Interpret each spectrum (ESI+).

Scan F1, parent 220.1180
m/z=85.0653, int=97, label=C5H9O+
m/z=90.0555, int=1000, label=C3H8NO2+
m/z=98.0241, int=105, label=C4H4NO2+
m/z=103.0758, int=81, label=C5H11O2+ (piece *C(O)C(C)(C)CO)
m/z=116.0345, int=178, label=C4H6NO3+ (piece *C(=O)NCCC(=O)O)
m/z=124.0759, int=173, label=C7H10NO+ (C2H8O4 lost)
m/z=142.0863, int=83, label=C7H12NO2+ (C2H6O3 lost)
m/z=184.0968, int=249, label=C9H14NO3+ (2 H2O lost)
m/z=202.1074, int=340, label=C9H16NO4+ (H2O lost)
m/z=220.1179, int=379, label=C9H18NO5+ (precursor)
ID: C9H17NO5, seen as [M+H]+. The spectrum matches pantothenic acid, OC(C(=O)NCCC(=O)O)C(C)(C)CO (MSI level 2). Belongs to Organooxygen compounds. It comes off at 380 s.

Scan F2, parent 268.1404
m/z=136.0618, int=247, label=C5H6N5+
m/z=148.0755, int=111, label=C9H10NO+
m/z=166.0862, int=164, label=C9H12NO2+
m/z=191.0814, int=260, label=C10H11N2O2+ (CH7N3O lost)
m/z=192.0652, int=244
m/z=209.0919, int=821, label=C10H13N2O3+ (CH5N3 lost)
m/z=234.0871, int=475
m/z=251.1137, int=131, label=C11H15N4O3+ (NH3 lost)
m/z=252.0976, int=220
m/z=268.1400, int=1000, label=C11H18N5O3+ (precursor)
ID: Formula C11H17N5O3 ([M+H]+), rings plus double bonds: 6. No structure assigned. It comes off at 423 s.

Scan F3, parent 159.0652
m/z=71.0498, int=113, label=C4H7O+ (C3H4O3 lost)
m/z=81.0341, int=390, label=C5H5O+ (C2H6O3 lost)
m/z=85.0653, int=167, label=C5H9O+ (C2H2O3 lost)
m/z=113.0599, int=1000, label=C6H9O2+ (CH2O2 lost)
m/z=128.9508, int=65
m/z=135.9454, int=34
m/z=141.0546, int=171, label=C7H9O3+ (H2O lost)
m/z=146.9612, int=78
m/z=153.9559, int=34
m/z=159.0651, int=190, label=C7H11O4+ (precursor)
ID: Likely formula C7H10O4 ([M+H]+, ion C7H11O4+). It comes off at 386 s.
Possible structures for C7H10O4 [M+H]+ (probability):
3-hydroxy-4-methoxy-2-methyl-2,3-dihydropyran-6-one, COC1=CC(=O)OC(C)C1O 0.22
COC1=CC(=O)C(O)CC1O (in silico) 0.05
something else 0.73

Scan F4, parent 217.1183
m/z=70.0659, int=142, label=C4H8N+
m/z=72.0815, int=1000, label=C4H10N+
m/z=74.0607, int=395, label=C3H8NO+
m/z=86.0970, int=585, label=C5H12N+
m/z=98.0605, int=322, label=C5H8NO+
m/z=132.1022, int=299, label=C6H14NO2+ (C3H3NO2 lost)
m/z=144.0656, int=213, label=C6H10NO3+ (C3H7NO lost)
m/z=156.0654, int=166, label=C7H10NO3+ (C2H7NO lost)
m/z=173.1283, int=256, label=C8H17N2O2+ (CO2 lost)
m/z=191.0814, int=138
ID: Likely formula C9H16N2O4 ([M+H]+, ion C9H17N2O4+). Likely class: Carboxylic acids and derivatives. It comes off at 382 s.

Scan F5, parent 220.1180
m/z=72.0450, int=81, label=C3H6NO+
m/z=85.0654, int=92, label=C5H9O+
m/z=90.0555, int=1000, label=C3H8NO2+
m/z=98.0241, int=126, label=C4H4NO2+
m/z=116.0345, int=140, label=C4H6NO3+ (piece *C(=O)NCCC(=O)O)
m/z=124.0759, int=179, label=C7H10NO+ (C2H8O4 lost)
m/z=142.0863, int=89, label=C7H12NO2+ (C2H6O3 lost)
m/z=184.0969, int=239, label=C9H14NO3+ (2 H2O lost)
m/z=202.1073, int=338, label=C9H16NO4+ (H2O lost)
m/z=220.1178, int=365, label=C9H18NO5+ (precursor)
ID: Putatively pantothenic acid (C9H17NO5, [M+H]+): CC(C)(CO)C(O)C(=O)NCCC(=O)O. (Organic oxygen compounds / Organooxygen compounds). It comes off at 405 s.

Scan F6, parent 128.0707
m/z=70.0658, int=58, label=C4H8N+ (C2H2O2 lost)
m/z=71.0498, int=1000, label=C4H7O+ (C2H3NO lost)
m/z=82.0657, int=142, label=C5H8N+ (CH2O2 lost)
m/z=86.0606, int=385, label=C4H8NO+ (C2H2O lost)
m/z=86.0970, int=52
m/z=100.0761, int=225, label=C5H10NO+ (CO lost)
m/z=110.0320, int=28
m/z=110.0604, int=24
m/z=128.0707, int=367, label=C6H10NO2+ (precursor)
ID: Composition C6H10NO2+; not identified further. It comes off at 393 s.

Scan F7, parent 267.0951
m/z=136.0618, int=397
m/z=166.0862, int=189, label=C9H12NO2+
m/z=180.0632, int=187, label=C7H11NNaO3+ (C3H5NO2 lost)
m/z=181.0666, int=361
m/z=191.0815, int=312, label=C10H11N2O2+ (H5NaO3 lost)
m/z=192.0653, int=316, label=C10H10NO3+ (H6NNaO2 lost)
m/z=209.0921, int=1000, label=C10H13N2O3+ (H3NaO2 lost)
m/z=234.0872, int=573
m/z=240.1034, int=610
m/z=252.0978, int=269
ID: Likely formula C10H16N2O5 ([M+Na]+, ion C10H16N2NaO5+). Likely class: Carboxylic acids and derivatives. This ion alone may not settle the call. It comes off at 403 s.

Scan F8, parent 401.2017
m/z=70.0658, int=1000, label=C4H8N+
m/z=72.0814, int=39
m/z=84.0814, int=50, label=C5H10N+
m/z=86.0971, int=51, label=C5H12N+
m/z=141.0658, int=57, label=C6H9N2O2+
m/z=159.0768, int=49, label=C6H11N2O3+
m/z=187.1080, int=74, label=C8H15N2O3+
m/z=215.1391, int=679, label=C10H19N2O3+
m/z=217.1180, int=43, label=C9H17N2O4+
m/z=245.1133, int=200, label=C10H17N2O5+
ID: Likely formula C17H28N4O7 ([M+H]+, ion C17H29N4O7+). Likely class: Polypeptides. It comes off at 380 s.
Possible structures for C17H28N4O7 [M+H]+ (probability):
CC(C)C(NC(=O)C1CCCN1C(=O)C(CCC(=O)O)NC(=O)CN)C(=O)O (in silico) 0.13
something else 0.87

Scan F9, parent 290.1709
m/z=70.0658, int=570, label=C4H8N+
m/z=74.0607, int=1000, label=C3H8NO+
m/z=86.0970, int=836, label=C5H12N+
m/z=112.0760, int=373, label=C6H10NO+
m/z=131.0817, int=410, label=C5H11N2O2+
m/z=132.1021, int=593, label=C6H14NO2+
m/z=138.0550, int=340, label=C7H8NO2+
m/z=143.1180, int=405, label=C7H15N2O+
m/z=159.0765, int=718, label=C6H11N2O3+
m/z=189.1234, int=561, label=C8H17N2O3+
ID: Likely formula C12H23N3O5 ([M+H]+, ion C12H24N3O5+). Likely class: Carboxylic acids and derivatives. It comes off at 393 s.
Possible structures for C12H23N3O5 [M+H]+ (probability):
Thr-Gly-Leu, CC(C)CC(NC(=O)CNC(=O)C(N)C(C)O)C(=O)O 0.29
Thr-Gly-Ile, CCC(C)C(NC(=O)CNC(=O)C(N)C(C)O)C(=O)O 0.13
something else 0.58

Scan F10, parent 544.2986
m/z=70.0659, int=636, label=C4H8N+
m/z=86.0971, int=141, label=C5H12N+
m/z=110.0715, int=29
m/z=116.0704, int=21
m/z=183.1494, int=119, label=C10H19N2O+
m/z=187.1078, int=1000, label=C8H15N2O3+
m/z=211.1442, int=140, label=C11H19N2O2+
m/z=267.0949, int=52
m/z=300.1918, int=889, label=C14H26N3O4+
ID: Likely formula C24H41N5O9 ([M+H]+, ion C24H42N5O9+). It comes off at 388 s.

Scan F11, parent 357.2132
m/z=70.0658, int=1000, label=C4H8N+
m/z=83.0609, int=32
m/z=84.0450, int=29
m/z=86.0970, int=230, label=C5H12N+
m/z=132.1021, int=40, label=C6H14NO2+
m/z=148.0604, int=46, label=C5H10NO4+
m/z=183.1491, int=56, label=C10H19N2O+
m/z=211.1441, int=81, label=C11H19N2O2+
m/z=245.1132, int=953, label=C10H17N2O5+
m/z=340.2067, int=56
ID: Likely formula C16H28N4O5 ([M+H]+, ion C16H29N4O5+). It comes off at 424 s.

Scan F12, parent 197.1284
m/z=70.0658, int=777, label=C4H8N+
m/z=96.0449, int=255, label=C5H6NO+
m/z=99.0921, int=389, label=C5H11N2+ (C5H6O2 lost)
m/z=113.0350, int=250, label=C4H5N2O2+ (C6H12 lost)
m/z=127.0868, int=1000, label=C6H11N2O+ (C4H6O lost)
m/z=151.0325, int=319
m/z=151.0865, int=405, label=C8H11N2O+ (C2H6O lost)
m/z=155.0815, int=456, label=C7H11N2O2+ (C3H6 lost)
m/z=179.0816, int=330
m/z=197.1286, int=660, label=C10H17N2O2+ (precursor)
ID: Composition C10H17N2O2+; not identified further. It comes off at 381 s.
Possible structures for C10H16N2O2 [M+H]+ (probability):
C=CCC1NC(=O)C(C(C)C)NC1=O (in silico) 0.13
something else 0.87

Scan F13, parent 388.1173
m/z=70.0658, int=90, label=C4H8N+
m/z=82.0657, int=35
m/z=98.0605, int=654, label=C5H8NO+
m/z=104.0168, int=61, label=C3H6NOS+
m/z=128.0707, int=92, label=C6H10NO2+
m/z=144.0655, int=1000, label=C6H10NO3+
m/z=158.0270, int=185, label=C6H8NO2S+
m/z=199.0710, int=38
m/z=217.0640, int=27
m/z=338.0804, int=47, label=C14H16N3O5S+ (CH6O2 lost)
ID: Likely formula C15H21N3O7S ([M+H]+, ion C15H22N3O7S+). It comes off at 438 s.

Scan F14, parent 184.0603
m/z=84.0450, int=460, label=C4H6NO+
m/z=96.0449, int=78, label=C5H6NO+ (C3H4O3 lost)
m/z=110.0605, int=46, label=C6H8NO+ (C2H2O3 lost)
m/z=112.0761, int=70, label=C6H10NO+ (C2O3 lost)
m/z=114.0553, int=788, label=C5H8NO2+ (C3H2O2 lost)
m/z=124.0759, int=148
m/z=138.0551, int=99, label=C7H8NO2+ (CH2O2 lost)
m/z=142.0500, int=1000, label=C6H8NO3+ (C2H2O lost)
m/z=166.0518, int=58
m/z=184.0611, int=286, label=C8H10NO4+ (precursor)
ID: Composition C8H10NO4+; not identified further. Likely class: Carboxylic acids and derivatives. It comes off at 382 s.
Possible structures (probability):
1-(2-carboxyethyl)-5-oxopyrrolidine-2-carboxylic acid, O=C(O)CCN1C(=O)CCC1C(=O)O as [M+H-H2O]+ 0.51
2-(1-carboxyethylamino)pentanedioic acid, CC(NC(CCC(=O)O)C(=O)O)C(=O)O as [M+H-2H2O]+ 0.04
something else 0.45

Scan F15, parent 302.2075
m/z=70.0658, int=236, label=C4H8N+
m/z=84.0814, int=301, label=C5H10N+
m/z=86.0606, int=211, label=C4H8NO+
m/z=86.0970, int=1000, label=C5H12N+
m/z=87.1003, int=459
m/z=110.0717, int=437, label=C5H8N3+
m/z=114.0553, int=282, label=C5H8NO2+
m/z=144.0808, int=289, label=C10H10N+
m/z=170.0602, int=185
m/z=200.1843, int=244
ID: Likely formula C14H27N3O4 ([M+H]+, ion C14H28N3O4+). It comes off at 428 s.

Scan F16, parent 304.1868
m/z=74.0607, int=491, label=C3H8NO+
m/z=86.0970, int=354, label=C5H12N+
m/z=100.0761, int=267, label=C5H10NO+
m/z=101.0714, int=190, label=C4H9N2O+
m/z=110.0605, int=79, label=C6H8NO+
m/z=127.0868, int=97, label=C6H11N2O+
m/z=132.1021, int=252, label=C6H14NO2+
m/z=145.0972, int=1000, label=C6H13N2O2+
m/z=173.0922, int=704, label=C7H13N2O3+
m/z=203.1392, int=92, label=C9H19N2O3+
ID: Likely formula C13H25N3O5 ([M+H]+, ion C13H26N3O5+). Likely class: Polypeptides. It comes off at 408 s.
Possible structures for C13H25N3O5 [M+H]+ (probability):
Ala-Thr-Leu, CC(C)CC(NC(=O)C(NC(=O)C(C)N)C(C)O)C(=O)O 0.11
Thr-Ala-Leu, CC(C)CC(NC(=O)C(C)NC(=O)C(N)C(C)O)C(=O)O 0.06
Ala-Thr-Ile, CCC(C)C(NC(=O)C(NC(=O)C(C)N)C(C)O)C(=O)O 0.04
something else 0.79

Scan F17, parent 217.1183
m/z=70.0658, int=251, label=C4H8N+
m/z=72.0815, int=632, label=C4H10N+
m/z=74.0607, int=166, label=C3H8NO+
m/z=84.0813, int=107, label=C5H10N+
m/z=86.0970, int=501, label=C5H12N+
m/z=120.0810, int=1000, label=C8H10N+ (CH7NO4 lost)
m/z=132.1021, int=222, label=C6H14NO2+ (C3H3NO2 lost)
m/z=173.0708, int=77
m/z=173.1282, int=185, label=C8H17N2O2+ (CO2 lost)
m/z=201.0659, int=78
ID: Likely formula C9H16N2O4 ([M+H]+, ion C9H17N2O4+). Likely class: Carboxylic acids and derivatives. It comes off at 441 s.

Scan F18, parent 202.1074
m/z=84.0450, int=519, label=C4H6NO+
m/z=100.0398, int=182, label=C4H6NO2+
m/z=114.0553, int=551, label=C5H8NO2+ (C4H8O2 lost)
m/z=116.0345, int=339, label=C4H6NO3+ (C5H10O lost)
m/z=124.0759, int=309, label=C7H10NO+ (C2H6O3 lost)
m/z=142.0500, int=1000, label=C6H8NO3+ (C3H8O lost)
m/z=142.0863, int=299, label=C7H12NO2+ (C2H4O2 lost)
m/z=184.0607, int=744
m/z=184.0966, int=385, label=C9H14NO3+ (H2O lost)
m/z=202.1074, int=921, label=C9H16NO4+ (precursor)
ID: Composition C9H16NO4+; not identified further. It comes off at 389 s.
Possible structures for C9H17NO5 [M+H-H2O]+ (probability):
pantothenic acid, CC(C)(CO)C(O)C(=O)NCCC(=O)O 0.22
something else 0.78

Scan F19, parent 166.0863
m/z=103.0546, int=64, label=C8H7+ (CH5NO2 lost)
m/z=120.0810, int=1000, label=C8H10N+ (CH2O2 lost)
m/z=131.0493, int=29, label=C9H7O+ (H2O + NH3 lost)
m/z=166.0861, int=66, label=C9H12NO2+ (precursor)
ID: Neutral formula C9H11NO2 ([M+H]+); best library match Phenylalanine, SMILES C(c1ccccc1)C(N)C(=O)O. Belongs to Carboxylic acids and derivatives. It comes off at 433 s.

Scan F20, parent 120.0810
m/z=74.0607, int=77
m/z=79.0219, int=108
m/z=91.0547, int=32, label=C7H7+ (CH3N lost)
m/z=92.0500, int=16, label=C6H6N+ (C2H4 lost)
m/z=93.0704, int=84, label=C7H9+ (HCN lost)
m/z=95.0497, int=18
m/z=97.0081, int=65
m/z=102.0555, int=21
m/z=103.0547, int=319, label=C8H7+ (NH3 lost)
m/z=120.0811, int=1000, label=C8H10N+ (precursor)
ID: Composition C8H10N+; not identified further. It comes off at 395 s.

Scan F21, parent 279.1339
m/z=70.0658, int=234, label=C4H8N+ pyrrolinium (proline/pyrrolidine immonium)
m/z=84.0813, int=159
m/z=91.0547, int=116, label=C7H7+ benzyl/tropylium
m/z=114.0553, int=41, label=C5H8NO2+ (piece *N1CCCC1C(=O)O)
m/z=116.0708, int=940, label=C5H10NO2+ (piece *N1CCCC1C(=O)O)
m/z=119.0493, int=129, label=C8H7O+
m/z=136.0757, int=1000, label=C8H10NO+ tyrosine immonium
m/z=150.1277, int=109
m/z=219.0569, int=228
m/z=279.1332, int=177, label=C14H19N2O4+ (precursor)
ID: C14H18N2O4, seen as [M+H]+. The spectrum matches tyrosyl-proline, NC(Cc1ccc(O)cc1)C(=O)N1CCCC1C(=O)O (MSI level 2). Compound class: Organic acids and derivatives / Carboxylic acids and derivatives. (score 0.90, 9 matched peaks). It comes off at 423 s.

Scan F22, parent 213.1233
m/z=70.0659, int=1000, label=C4H8N+
m/z=72.0815, int=407, label=C4H10N+
m/z=84.0814, int=125, label=C5H10N+
m/z=86.0970, int=531, label=C5H12N+
m/z=99.0921, int=111, label=C5H11N2+
m/z=116.0709, int=459, label=C5H10NO2+ (C5H7NO lost)
m/z=127.0868, int=365, label=C6H11N2O+ (C4H6O2 lost)
m/z=144.0768, int=119
m/z=187.1441, int=96
m/z=197.0921, int=284, label=C9H13N2O3+ (CH4 lost)
ID: Composition C10H17N2O3+; not identified further. Likely class: Carboxylic acids and derivatives. It comes off at 437 s.
Possible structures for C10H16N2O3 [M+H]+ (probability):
Pro-Pro, O=C(O)C1CCCN1C(=O)C1CCCN1 0.10
something else 0.90

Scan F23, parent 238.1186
m/z=70.0658, int=348, label=C4H8N+
m/z=98.0605, int=158, label=C5H8NO+
m/z=113.0713, int=29
m/z=122.0967, int=20
m/z=125.0711, int=186, label=C6H9N2O+
m/z=167.1180, int=241, label=C9H15N2O+ (C2HNO2 lost)
m/z=195.1129, int=1000, label=C10H15N2O2+ (HNCO lost)
m/z=238.1190, int=136, label=C11H16N3O3+ (precursor)
ID: Composition C11H16N3O3+; not identified further. It comes off at 417 s.

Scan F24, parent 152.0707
m/z=80.0502, int=343, label=C5H6N+ (C3H4O2 lost)
m/z=82.0658, int=715, label=C5H8N+ (C3H2O2 lost)
m/z=83.0497, int=519, label=C5H7O+ (C3H3NO lost)
m/z=108.0449, int=396, label=C6H6NO+ (C2H4O lost)
m/z=108.0811, int=339, label=C7H10N+ (CO2 lost)
m/z=110.0604, int=814, label=C6H8NO+ (C2H2O lost)
m/z=111.0636, int=424
m/z=112.0656, int=726
m/z=126.0552, int=1000, label=C6H8NO2+ (C2H2 lost)
m/z=136.0759, int=421
ID: Composition C8H10NO2+; not identified further. It comes off at 379 s.

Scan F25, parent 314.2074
m/z=81.0705, int=22
m/z=83.0609, int=55, label=C4H7N2+
m/z=93.0452, int=30, label=C5H5N2+
m/z=95.0608, int=124, label=C5H7N2+
m/z=110.0716, int=727, label=C5H8N3+
m/z=112.0872, int=54, label=C5H10N3+
m/z=156.0768, int=160, label=C6H10N3O2+
m/z=268.2018, int=302, label=C14H26N3O2+ (CH2O2 lost)
m/z=270.2175, int=28, label=C14H28N3O2+ (CO2 lost)
m/z=314.2072, int=1000, label=C15H28N3O4+ (precursor)
ID: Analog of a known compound (CCCCCC(CC)NC(Cc1cnc[nH]1)C(=O)O); mass difference +46.0055, +CH2O2. So [M+H]+ of C15H27N3O4. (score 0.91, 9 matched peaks). It comes off at 400 s.

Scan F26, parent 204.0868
m/z=73.0291, int=89, label=C3H5O2+
m/z=84.0450, int=76, label=C4H6NO+
m/z=86.0606, int=392, label=C4H8NO+
m/z=114.0553, int=1000, label=C5H8NO2+ (C3H6O3 lost)
m/z=115.0393, int=227, label=C5H7O3+ (C3H7NO2 lost)
m/z=126.0551, int=107, label=C6H8NO2+ (C2H6O3 lost)
m/z=132.0657, int=255, label=C5H10NO3+ (C3H4O2 lost)
m/z=138.0551, int=313, label=C7H8NO2+ (CH6O3 lost)
m/z=144.0656, int=107, label=C6H10NO3+ (C2H4O2 lost)
m/z=204.0868, int=71, label=C8H14NO5+ (precursor)
ID: Composition C8H14NO5+; not identified further. May be an in-source fragment. It comes off at 414 s.

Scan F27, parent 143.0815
m/z=71.0499, int=221, label=C4H7O+ (C2H4N2O lost)
m/z=81.0341, int=143, label=C5H5O+ (CH6N2O lost)
m/z=83.0134, int=241, label=C4H3O2+ (C2H8N2 lost)
m/z=85.0290, int=257, label=C4H5O2+ (C2H6N2 lost)
m/z=86.0606, int=246, label=C4H8NO+ (C2H3NO lost)
m/z=97.0289, int=134, label=C5H5O2+ (CH6N2 lost)
m/z=99.0445, int=1000, label=C5H7O2+ (CH4N2 lost)
m/z=101.0238, int=81
m/z=122.0195, int=259
m/z=127.0392, int=312
ID: Composition C6H11N2O2+; not identified further. It comes off at 398 s.

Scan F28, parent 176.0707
m/z=70.0658, int=453
m/z=84.0814, int=98
m/z=91.0548, int=529, label=C7H7+ (C3H3NO2 lost)
m/z=119.0495, int=1000, label=C8H7O+ (C2H3NO lost)
m/z=121.0844, int=177
m/z=132.0807, int=126, label=C9H10N+ (CO2 lost)
m/z=137.0461, int=137
m/z=150.0774, int=111
m/z=150.0914, int=138
m/z=160.1120, int=106
ID: Composition C10H10NO2+; not identified further. It comes off at 436 s.

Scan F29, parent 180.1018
m/z=112.0374, int=192
m/z=119.0495, int=251, label=C8H7O+ (C2H7NO lost)
m/z=123.0444, int=322, label=C7H7O2+ (C3H7N lost)
m/z=126.0551, int=195, label=C6H8NO2+ (C4H6 lost)
m/z=136.0759, int=1000, label=C8H10NO+ (C2H4O lost)
m/z=140.1072, int=178
m/z=152.0707, int=375, label=C8H10NO2+ (C2H4 lost)
m/z=154.0863, int=408, label=C8H12NO2+ (C2H2 lost)
m/z=164.0705, int=509, label=C9H10NO2+ (CH4 lost)
m/z=165.0546, int=253
ID: Composition C10H14NO2+; not identified further. It comes off at 389 s.

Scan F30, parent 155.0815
m/z=70.0658, int=1000, label=C4H8N+ (C3H3NO2 lost)
m/z=72.9378, int=241
m/z=95.0497, int=165, label=C6H7O+ (CH4N2O lost)
m/z=113.9640, int=296
m/z=127.0868, int=373, label=C6H11N2O+ (CO lost)
m/z=131.9743, int=187
m/z=137.0710, int=161, label=C7H9N2O+ (H2O lost)
m/z=138.0187, int=233
m/z=141.0546, int=221
m/z=155.0817, int=430, label=C7H11N2O2+ (precursor)
ID: Likely formula C7H10N2O2 ([M+H]+, ion C7H11N2O2+). It comes off at 420 s.
Possible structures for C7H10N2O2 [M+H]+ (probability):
Cyclo-prolylglycine, O=C1NCC(=O)N2CCCC12 0.06
3-prop-2-enylpiperazine-2,5-dione, C=CCC1NC(=O)CNC1=O 0.06
something else 0.88

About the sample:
Source: Streptomyces clavuligerus
Strain: ATCC 27064
Genotype: wild type
Dataset: Streptomyces clavuligerus Lab
MassIVE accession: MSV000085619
